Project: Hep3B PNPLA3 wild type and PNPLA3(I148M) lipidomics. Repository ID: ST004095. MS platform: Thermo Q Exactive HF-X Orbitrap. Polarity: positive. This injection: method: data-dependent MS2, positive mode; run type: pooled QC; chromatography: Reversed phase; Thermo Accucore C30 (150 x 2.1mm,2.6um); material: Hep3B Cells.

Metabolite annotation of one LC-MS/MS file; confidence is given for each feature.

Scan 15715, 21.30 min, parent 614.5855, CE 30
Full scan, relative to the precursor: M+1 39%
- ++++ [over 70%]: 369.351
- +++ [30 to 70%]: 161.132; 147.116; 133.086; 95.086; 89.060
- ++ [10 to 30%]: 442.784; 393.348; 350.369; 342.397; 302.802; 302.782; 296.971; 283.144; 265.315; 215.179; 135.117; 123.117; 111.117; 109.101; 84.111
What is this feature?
Lipid: CE 14:0 (C41H72O2, [M+NH4]+).
Peaks: m/z 161.132 C12H17+; m/z 147.116 C11H15+; m/z 135.117 C10H15+; m/z 123.117 C9H15+; m/z 111.117 C8H15+; m/z 109.101 C8H13+; m/z 95.086 C7H11+

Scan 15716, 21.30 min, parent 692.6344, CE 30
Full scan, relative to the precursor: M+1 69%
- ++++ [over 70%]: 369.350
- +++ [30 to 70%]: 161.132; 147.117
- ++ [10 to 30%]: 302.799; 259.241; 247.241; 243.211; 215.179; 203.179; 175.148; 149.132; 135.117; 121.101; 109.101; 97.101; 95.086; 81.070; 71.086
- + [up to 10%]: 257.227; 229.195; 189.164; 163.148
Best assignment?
Level 3: CE 20:3 | C47H78O2 | [M+NH4]+.
Peaks: m/z 257.227 C19H29+; m/z 243.211 C18H27+; m/z 229.195 C17H25+; m/z 215.179 C16H23+; m/z 203.179 C15H23+; m/z 189.164 C14H21+; m/z 175.148 C13H19+; m/z 163.148 C12H19+; m/z 161.132 C12H17+; m/z 149.132 C11H17+; m/z 147.117 C11H15+; m/z 135.117 C10H15+; m/z 121.101 C9H13+; m/z 109.101 C8H13+; m/z 97.101 C7H13+; m/z 95.086 C7H11+; m/z 81.070 C6H9+; m/z 71.086 C5H11+

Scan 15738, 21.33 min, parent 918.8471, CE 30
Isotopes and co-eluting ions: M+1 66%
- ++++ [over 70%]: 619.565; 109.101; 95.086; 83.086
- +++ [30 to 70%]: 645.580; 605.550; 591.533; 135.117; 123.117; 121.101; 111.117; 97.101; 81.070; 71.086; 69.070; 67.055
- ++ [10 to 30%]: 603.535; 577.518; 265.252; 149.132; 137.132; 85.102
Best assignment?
Lipid: TG 55:2 (C58H108O6, [M+NH4]+).
Peaks: m/z 605.550 C39H73O4+; m/z 603.535 C39H71O4+; m/z 149.132 C11H17+; m/z 137.132 C10H17+; m/z 135.117 C10H15+; m/z 123.117 C9H15+; m/z 121.101 C9H13+; m/z 111.117 C8H15+; m/z 109.101 C8H13+; m/z 97.101 C7H13+; m/z 95.086 C7H11+; m/z 85.102 C6H13+; m/z 83.086 C6H11+; m/z 81.070 C6H9+; m/z 71.086 C5H11+; m/z 69.070 C5H9+; m/z 67.055 C5H7+

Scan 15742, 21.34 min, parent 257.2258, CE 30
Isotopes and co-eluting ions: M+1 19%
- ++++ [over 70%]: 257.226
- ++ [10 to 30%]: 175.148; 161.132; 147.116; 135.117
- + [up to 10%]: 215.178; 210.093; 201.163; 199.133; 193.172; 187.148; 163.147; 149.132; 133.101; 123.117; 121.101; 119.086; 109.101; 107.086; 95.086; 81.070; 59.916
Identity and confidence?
Composition C19H29+; not identified further. Estimated probability 1.00.
Structure candidates, most likely first: Androstane-3,17-diol, CC12CCC3C(CCC4CC(O)CCC43C)C1CCC2O as [M+H-2H2O]+ 14%; CC12CCCC1C1CC=C3CC(O)CCC3(C)C1CC2 as [M+H-H2O]+ 9%; CC12CCCC=C1CCC1C2CCC2(C)C(O)CCC12 as [M+H-H2O]+ 9%; other 68%
Peaks: m/z 257.226 C19H29+ precursor; m/z 187.148 C14H19+ (loss of C5H10); m/z 175.148 C13H19+ (loss of C6H10); m/z 149.132 C11H17+; m/z 147.116 C11H15+; m/z 135.117 C10H15+; m/z 133.101 C10H13+; m/z 123.117 C9H15+; m/z 121.101 C9H13+; m/z 119.086 C9H11+; m/z 109.101 C8H13+; m/z 107.086 C8H11+; m/z 95.086 C7H11+; m/z 81.070 C6H9+

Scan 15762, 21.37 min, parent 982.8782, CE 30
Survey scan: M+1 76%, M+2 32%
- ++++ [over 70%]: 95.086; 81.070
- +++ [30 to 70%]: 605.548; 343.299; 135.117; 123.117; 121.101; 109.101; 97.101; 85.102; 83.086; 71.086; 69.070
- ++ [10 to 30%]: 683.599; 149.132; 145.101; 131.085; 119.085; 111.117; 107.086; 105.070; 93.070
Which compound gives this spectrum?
triacylglycerol; TG 60:5; C63H112O6; [M+NH4]+.
Peaks: m/z 683.599 C45H79O4+; m/z 149.132 C11H17+; m/z 145.101 C11H13+; m/z 135.117 C10H15+; m/z 131.085 C10H11+; m/z 123.117 C9H15+; m/z 121.101 C9H13+; m/z 119.085 C9H11+; m/z 111.117 C8H15+; m/z 109.101 C8H13+; m/z 107.086 C8H11+; m/z 105.070 C8H9+; m/z 97.101 C7H13+; m/z 95.086 C7H11+; m/z 93.070 C7H9+; m/z 85.102 C6H13+; m/z 83.086 C6H11+; m/z 81.070 C6H9+; m/z 71.086 C5H11+; m/z 69.070 C5H9+

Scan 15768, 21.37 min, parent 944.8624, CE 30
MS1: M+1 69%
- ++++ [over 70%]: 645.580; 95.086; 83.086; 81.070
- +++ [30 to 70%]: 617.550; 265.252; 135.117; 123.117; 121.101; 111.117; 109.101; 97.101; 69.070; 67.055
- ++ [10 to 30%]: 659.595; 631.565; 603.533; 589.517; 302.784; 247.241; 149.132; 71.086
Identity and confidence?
Level 3: TG 57:3 | C60H110O6 | [M+NH4]+.
Peaks: m/z 149.132 C11H17+; m/z 135.117 C10H15+; m/z 123.117 C9H15+; m/z 121.101 C9H13+; m/z 111.117 C8H15+; m/z 109.101 C8H13+; m/z 97.101 C7H13+; m/z 95.086 C7H11+; m/z 83.086 C6H11+; m/z 81.070 C6H9+; m/z 71.086 C5H11+; m/z 69.070 C5H9+; m/z 67.055 C5H7+

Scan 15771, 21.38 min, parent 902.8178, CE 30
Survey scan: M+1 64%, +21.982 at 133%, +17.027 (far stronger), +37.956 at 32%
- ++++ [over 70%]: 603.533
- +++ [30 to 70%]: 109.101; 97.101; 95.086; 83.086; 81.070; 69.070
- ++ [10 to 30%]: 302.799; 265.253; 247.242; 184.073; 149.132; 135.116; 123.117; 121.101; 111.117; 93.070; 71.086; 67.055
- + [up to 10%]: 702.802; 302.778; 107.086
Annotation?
[M+NH4]+ of TG 54:3, C57H104O6 (rule-based lipid annotation). Sum composition; the individual chains are not resolved.
Peaks: m/z 265.253 C18H33O+; m/z 247.242 C18H31+; m/z 149.132 C11H17+; m/z 135.116 C10H15+; m/z 123.117 C9H15+; m/z 121.101 C9H13+; m/z 111.117 C8H15+; m/z 109.101 C8H13+; m/z 107.086 C8H11+; m/z 97.101 C7H13+; m/z 95.086 C7H11+; m/z 93.070 C7H9+; m/z 83.086 C6H11+; m/z 81.070 C6H9+; m/z 71.086 C5H11+; m/z 69.070 C5H9+; m/z 67.055 C5H7+

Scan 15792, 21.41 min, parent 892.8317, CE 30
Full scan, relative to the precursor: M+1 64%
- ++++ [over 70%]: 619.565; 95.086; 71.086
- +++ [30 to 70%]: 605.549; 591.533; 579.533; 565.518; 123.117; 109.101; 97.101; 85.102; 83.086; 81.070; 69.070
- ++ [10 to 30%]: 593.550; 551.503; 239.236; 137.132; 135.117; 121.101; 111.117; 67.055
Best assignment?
[M+NH4]+ of TG 53:1, C56H106O6 (rule-based lipid annotation).
Peaks: m/z 593.550 C38H73O4+; m/z 551.503 C35H67O4+; m/z 137.132 C10H17+; m/z 135.117 C10H15+; m/z 123.117 C9H15+; m/z 121.101 C9H13+; m/z 111.117 C8H15+; m/z 109.101 C8H13+; m/z 97.101 C7H13+; m/z 95.086 C7H11+; m/z 85.102 C6H13+; m/z 83.086 C6H11+; m/z 81.070 C6H9+; m/z 71.086 C5H11+; m/z 69.070 C5H9+; m/z 67.055 C5H7+

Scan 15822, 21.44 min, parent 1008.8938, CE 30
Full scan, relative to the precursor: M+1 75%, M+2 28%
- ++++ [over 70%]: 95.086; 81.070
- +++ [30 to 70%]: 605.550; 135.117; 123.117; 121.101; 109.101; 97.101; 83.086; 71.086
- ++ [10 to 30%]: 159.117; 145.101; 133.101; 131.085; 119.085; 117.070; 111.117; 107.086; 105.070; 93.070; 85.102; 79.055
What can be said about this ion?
Ion formula probably C65H118NO6+.
Peaks: m/z 159.117 C12H15+; m/z 145.101 C11H13+; m/z 135.117 C10H15+; m/z 133.101 C10H13+; m/z 131.085 C10H11+; m/z 123.117 C9H15+; m/z 121.101 C9H13+; m/z 119.085 C9H11+; m/z 117.070 C9H9+; m/z 111.117 C8H15+; m/z 109.101 C8H13+; m/z 107.086 C8H11+; m/z 105.070 C8H9+; m/z 97.101 C7H13+; m/z 95.086 C7H11+; m/z 93.070 C7H9+; m/z 85.102 C6H13+; m/z 83.086 C6H11+; m/z 81.070 C6H9+; m/z 79.055 C6H7+; m/z 71.086 C5H11+

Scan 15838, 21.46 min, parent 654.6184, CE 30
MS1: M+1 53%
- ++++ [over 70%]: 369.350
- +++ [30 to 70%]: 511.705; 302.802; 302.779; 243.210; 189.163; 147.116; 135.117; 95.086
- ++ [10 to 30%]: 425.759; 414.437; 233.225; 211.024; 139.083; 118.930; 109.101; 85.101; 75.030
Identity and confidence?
Lipid: CE 17:1 (C44H76O2, [M+NH4]+).
Peaks: m/z 189.163 C14H21+; m/z 147.116 C11H15+; m/z 135.117 C10H15+; m/z 109.101 C8H13+; m/z 95.086 C7H11+; m/z 85.101 C6H13+

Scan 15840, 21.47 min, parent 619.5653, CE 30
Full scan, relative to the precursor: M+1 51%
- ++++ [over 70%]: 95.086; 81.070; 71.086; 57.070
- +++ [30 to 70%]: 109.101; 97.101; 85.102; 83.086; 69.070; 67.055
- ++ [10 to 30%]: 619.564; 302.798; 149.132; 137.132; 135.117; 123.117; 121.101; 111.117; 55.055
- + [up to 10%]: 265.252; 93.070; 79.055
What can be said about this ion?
Composition C40H75O4+; not identified further. Estimated probability 0.96. May be an in-source fragment of 15792.
Peaks: m/z 619.564 C40H75O4+ precursor; m/z 149.132 C11H17+; m/z 137.132 C10H17+; m/z 135.117 C10H15+; m/z 123.117 C9H15+; m/z 121.101 C9H13+; m/z 111.117 C8H15+; m/z 109.101 C8H13+; m/z 97.101 C7H13+; m/z 95.086 C7H11+; m/z 93.070 C7H9+; m/z 85.102 C6H13+; m/z 83.086 C6H11+; m/z 81.070 C6H9+; m/z 79.055 C6H7+; m/z 71.086 C5H11+; m/z 69.070 C5H9+; m/z 67.055 C5H7+; m/z 57.070 C4H9+; m/z 55.055 C4H7+

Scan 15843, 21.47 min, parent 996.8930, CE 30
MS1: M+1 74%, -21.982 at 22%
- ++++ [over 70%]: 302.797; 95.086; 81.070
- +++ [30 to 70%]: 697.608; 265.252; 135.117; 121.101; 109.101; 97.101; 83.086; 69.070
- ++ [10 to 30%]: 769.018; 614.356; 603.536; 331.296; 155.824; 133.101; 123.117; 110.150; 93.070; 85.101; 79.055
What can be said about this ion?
Ion C64H118NO6+, likely [M+NH4]+ of C64H114O6; structure open. Estimated probability 0.98.
Peaks: m/z 603.536 C39H71O4+; m/z 135.117 C10H15+; m/z 133.101 C10H13+; m/z 123.117 C9H15+; m/z 121.101 C9H13+; m/z 109.101 C8H13+; m/z 97.101 C7H13+; m/z 95.086 C7H11+; m/z 93.070 C7H9+; m/z 85.101 C6H13+; m/z 83.086 C6H11+; m/z 81.070 C6H9+; m/z 79.055 C6H7+; m/z 69.070 C5H9+

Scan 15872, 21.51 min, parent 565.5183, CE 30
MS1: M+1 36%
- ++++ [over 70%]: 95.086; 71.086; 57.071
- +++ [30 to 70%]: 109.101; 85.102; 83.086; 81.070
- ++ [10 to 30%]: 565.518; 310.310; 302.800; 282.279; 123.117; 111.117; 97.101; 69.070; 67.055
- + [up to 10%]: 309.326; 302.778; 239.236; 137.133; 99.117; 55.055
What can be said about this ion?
Composition C36H69O4+; not identified further. Estimated probability 0.93.
Peaks: m/z 565.518 C36H69O4+ precursor; m/z 239.236 C16H31O+; m/z 137.133 C10H17+; m/z 123.117 C9H15+; m/z 111.117 C8H15+; m/z 109.101 C8H13+; m/z 99.117 C7H15+; m/z 97.101 C7H13+; m/z 95.086 C7H11+; m/z 85.102 C6H13+; m/z 83.086 C6H11+; m/z 81.070 C6H9+; m/z 71.086 C5H11+; m/z 69.070 C5H9+; m/z 67.055 C5H7+; m/z 57.071 C4H9+; m/z 55.055 C4H7+

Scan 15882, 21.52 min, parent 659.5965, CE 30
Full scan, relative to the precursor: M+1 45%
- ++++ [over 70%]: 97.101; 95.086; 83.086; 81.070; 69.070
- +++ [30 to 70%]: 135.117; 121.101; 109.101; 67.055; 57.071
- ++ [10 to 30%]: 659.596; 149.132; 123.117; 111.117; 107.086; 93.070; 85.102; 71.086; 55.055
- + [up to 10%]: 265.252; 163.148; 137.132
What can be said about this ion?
Composition C43H79O4+; not identified further. Class: Glycerolipids. Estimated probability 0.99.
Peaks: m/z 659.596 C43H79O4+ precursor; m/z 265.252 C18H33O+; m/z 163.148 C12H19+; m/z 149.132 C11H17+; m/z 137.132 C10H17+; m/z 135.117 C10H15+; m/z 123.117 C9H15+; m/z 121.101 C9H13+; m/z 111.117 C8H15+; m/z 109.101 C8H13+; m/z 107.086 C8H11+; m/z 97.101 C7H13+; m/z 95.086 C7H11+; m/z 93.070 C7H9+; m/z 85.102 C6H13+; m/z 83.086 C6H11+; m/z 81.070 C6H9+; m/z 71.086 C5H11+; m/z 69.070 C5H9+; m/z 67.055 C5H7+; m/z 57.071 C4H9+; m/z 55.055 C4H7+

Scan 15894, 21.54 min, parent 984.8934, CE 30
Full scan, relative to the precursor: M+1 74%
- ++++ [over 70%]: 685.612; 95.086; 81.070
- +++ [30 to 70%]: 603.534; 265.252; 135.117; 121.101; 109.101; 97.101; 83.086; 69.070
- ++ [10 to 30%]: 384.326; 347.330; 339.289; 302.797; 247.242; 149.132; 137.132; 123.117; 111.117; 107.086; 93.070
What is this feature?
[M+NH4]+ of TG 60:4, C63H114O6 (rule-based lipid annotation).
Peaks: m/z 384.326 C26H42NO+; m/z 247.242 C18H31+; m/z 149.132 C11H17+; m/z 137.132 C10H17+; m/z 135.117 C10H15+; m/z 123.117 C9H15+; m/z 121.101 C9H13+; m/z 111.117 C8H15+; m/z 109.101 C8H13+; m/z 107.086 C8H11+; m/z 97.101 C7H13+; m/z 95.086 C7H11+; m/z 93.070 C7H9+; m/z 83.086 C6H11+; m/z 81.070 C6H9+; m/z 69.070 C5H9+

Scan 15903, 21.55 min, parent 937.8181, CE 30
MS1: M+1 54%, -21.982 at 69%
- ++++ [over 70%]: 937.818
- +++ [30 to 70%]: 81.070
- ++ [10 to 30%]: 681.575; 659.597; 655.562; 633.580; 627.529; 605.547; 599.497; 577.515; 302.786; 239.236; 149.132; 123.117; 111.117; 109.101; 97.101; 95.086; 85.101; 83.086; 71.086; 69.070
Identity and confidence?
Ion formula probably C59H110NaO6+.
Peaks: m/z 937.818 C59H110NaO6+ precursor; m/z 633.580 C39H78NaO4+; m/z 149.132 C11H17+; m/z 123.117 C9H15+; m/z 111.117 C8H15+; m/z 109.101 C8H13+; m/z 97.101 C7H13+; m/z 95.086 C7H11+; m/z 85.101 C6H13+; m/z 83.086 C6H11+; m/z 81.070 C6H9+; m/z 71.086 C5H11+; m/z 69.070 C5H9+

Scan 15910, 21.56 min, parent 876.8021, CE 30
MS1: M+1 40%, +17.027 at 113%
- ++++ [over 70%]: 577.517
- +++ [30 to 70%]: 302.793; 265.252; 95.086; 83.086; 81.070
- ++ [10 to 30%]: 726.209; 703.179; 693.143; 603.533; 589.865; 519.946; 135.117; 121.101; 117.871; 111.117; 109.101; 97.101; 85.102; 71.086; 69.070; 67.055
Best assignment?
triacylglycerol; TG 52:2; C55H102O6; [M+NH4]+.
Peaks: m/z 135.117 C10H15+; m/z 121.101 C9H13+; m/z 111.117 C8H15+; m/z 109.101 C8H13+; m/z 97.101 C7H13+; m/z 95.086 C7H11+; m/z 85.102 C6H13+; m/z 83.086 C6H11+; m/z 81.070 C6H9+; m/z 71.086 C5H11+; m/z 69.070 C5H9+; m/z 67.055 C5H7+

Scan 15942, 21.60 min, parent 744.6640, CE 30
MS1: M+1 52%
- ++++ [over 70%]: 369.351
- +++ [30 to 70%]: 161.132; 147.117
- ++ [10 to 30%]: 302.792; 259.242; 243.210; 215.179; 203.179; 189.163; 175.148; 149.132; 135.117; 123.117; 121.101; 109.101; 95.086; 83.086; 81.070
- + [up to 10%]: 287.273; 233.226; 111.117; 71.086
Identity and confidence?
CE 24:5, C51H82O2, [M+NH4]+; cholesteryl ester by its class-specific fragments.
Peaks: m/z 259.242 C19H31+; m/z 233.226 C17H29+; m/z 215.179 C16H23+; m/z 203.179 C15H23+; m/z 189.163 C14H21+; m/z 175.148 C13H19+; m/z 161.132 C12H17+; m/z 149.132 C11H17+; m/z 147.117 C11H15+; m/z 135.117 C10H15+; m/z 123.117 C9H15+; m/z 121.101 C9H13+; m/z 111.117 C8H15+; m/z 109.101 C8H13+; m/z 95.086 C7H11+; m/z 83.086 C6H11+; m/z 81.070 C6H9+; m/z 71.086 C5H11+

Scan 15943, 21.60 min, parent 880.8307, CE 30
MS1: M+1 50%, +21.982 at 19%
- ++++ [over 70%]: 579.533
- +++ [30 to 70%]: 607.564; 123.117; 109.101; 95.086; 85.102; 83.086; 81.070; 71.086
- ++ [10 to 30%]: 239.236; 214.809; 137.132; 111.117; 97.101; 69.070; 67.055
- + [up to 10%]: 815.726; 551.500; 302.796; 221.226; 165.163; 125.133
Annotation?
Level 3: TG 52:0 | C55H106O6 | [M+NH4]+.
Peaks: m/z 221.226 C16H29+; m/z 165.163 C12H21+; m/z 137.132 C10H17+; m/z 125.133 C9H17+; m/z 123.117 C9H15+; m/z 111.117 C8H15+; m/z 109.101 C8H13+; m/z 97.101 C7H13+; m/z 95.086 C7H11+; m/z 85.102 C6H13+; m/z 83.086 C6H11+; m/z 81.070 C6H9+; m/z 71.086 C5H11+; m/z 69.070 C5H9+; m/z 67.055 C5H7+

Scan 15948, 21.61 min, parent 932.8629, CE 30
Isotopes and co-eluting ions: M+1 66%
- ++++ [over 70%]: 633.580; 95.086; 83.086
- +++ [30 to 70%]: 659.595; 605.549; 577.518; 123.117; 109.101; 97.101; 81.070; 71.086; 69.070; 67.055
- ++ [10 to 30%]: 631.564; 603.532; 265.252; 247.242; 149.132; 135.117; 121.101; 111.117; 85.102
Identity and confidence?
Lipid: TG 56:2 (C59H110O6, [M+NH4]+).
Peaks: m/z 265.252 C18H33O+; m/z 247.242 C18H31+; m/z 149.132 C11H17+; m/z 135.117 C10H15+; m/z 123.117 C9H15+; m/z 121.101 C9H13+; m/z 111.117 C8H15+; m/z 109.101 C8H13+; m/z 97.101 C7H13+; m/z 95.086 C7H11+; m/z 85.102 C6H13+; m/z 83.086 C6H11+; m/z 81.070 C6H9+; m/z 71.086 C5H11+; m/z 69.070 C5H9+; m/z 67.055 C5H7+
